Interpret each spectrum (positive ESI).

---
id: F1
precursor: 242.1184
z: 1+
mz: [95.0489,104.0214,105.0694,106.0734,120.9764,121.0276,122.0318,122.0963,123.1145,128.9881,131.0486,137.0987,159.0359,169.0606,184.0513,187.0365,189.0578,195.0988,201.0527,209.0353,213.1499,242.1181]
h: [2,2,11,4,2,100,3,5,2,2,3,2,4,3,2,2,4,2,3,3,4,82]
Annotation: The ion is C15H16NO2+. Retention time: 221 s.
Peak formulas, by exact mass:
m/z 105.0694 C8H9+ loss of C7H7NO2
m/z 121.0276 C7H5O2+ loss of C8H11N
m/z 122.0963 C8H12N+ loss of C7H4O2
m/z 242.1181 precursor

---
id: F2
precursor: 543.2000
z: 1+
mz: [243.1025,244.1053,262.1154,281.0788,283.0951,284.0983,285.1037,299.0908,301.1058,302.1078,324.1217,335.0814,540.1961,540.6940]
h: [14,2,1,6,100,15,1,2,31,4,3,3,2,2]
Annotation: The ion is C30H32NaO8+. Retention time: 236 s.
Peak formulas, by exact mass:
m/z 281.0788 C15H14NaO4+
m/z 283.0951 C15H16NaO4+
m/z 301.1058 C17H17O5+

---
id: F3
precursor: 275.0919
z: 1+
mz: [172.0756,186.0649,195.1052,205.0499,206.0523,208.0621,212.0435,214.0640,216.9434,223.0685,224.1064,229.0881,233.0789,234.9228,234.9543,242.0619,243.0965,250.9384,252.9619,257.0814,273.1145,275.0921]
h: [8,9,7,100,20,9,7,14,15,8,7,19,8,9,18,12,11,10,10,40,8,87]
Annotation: The ion is C15H15O5+. Retention time: 239 s.
Chance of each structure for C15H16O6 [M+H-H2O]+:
0.30 CCC1C(=O)OC23C=CC4C(C(=O)OC)=COC(OC12)C43
0.70 none of these
Peak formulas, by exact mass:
m/z 205.0499 C11H9O4+ loss of C4H6O
m/z 257.0814 C15H13O4+ loss of H2O
m/z 275.0921 precursor

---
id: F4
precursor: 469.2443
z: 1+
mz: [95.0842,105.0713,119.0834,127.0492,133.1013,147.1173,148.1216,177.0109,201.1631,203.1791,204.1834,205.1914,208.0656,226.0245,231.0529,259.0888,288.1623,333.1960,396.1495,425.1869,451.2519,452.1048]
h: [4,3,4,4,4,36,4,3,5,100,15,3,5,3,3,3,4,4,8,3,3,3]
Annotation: The ion is C24H37O9+. Class: Prenol lipids. Retention time: 239 s.
Peak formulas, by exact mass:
m/z 133.1013 C10H13+
m/z 147.1173 C11H15+
m/z 201.1631 C15H21+
m/z 203.1791 C15H23+

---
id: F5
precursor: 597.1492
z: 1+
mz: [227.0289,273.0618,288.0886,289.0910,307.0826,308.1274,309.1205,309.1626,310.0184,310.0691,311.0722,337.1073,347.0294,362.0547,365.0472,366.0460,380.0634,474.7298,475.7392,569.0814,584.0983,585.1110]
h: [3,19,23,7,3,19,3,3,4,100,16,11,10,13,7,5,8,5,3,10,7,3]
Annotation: The ion is C30H26N2NaO10+. Retention time: 251 s.
Peak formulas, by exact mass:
m/z 288.0886 C18H12N2O2+•
m/z 308.1274 C19H18NO3+
m/z 310.0691 C15H13NNaO5+
m/z 337.1073 C20H17O5+
m/z 365.0472 C14H14NaO10+
m/z 366.0460 C15H12NO10+

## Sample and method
Source: Citrus sinensis
Acquired on: maXis 4G
Preparation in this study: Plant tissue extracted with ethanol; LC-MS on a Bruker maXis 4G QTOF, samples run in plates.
Strain: Parson Brown
Material: Roots
Health: Survivor
Genotype: rootstock: Sour Orange
Hlb disease rating: 2
Title: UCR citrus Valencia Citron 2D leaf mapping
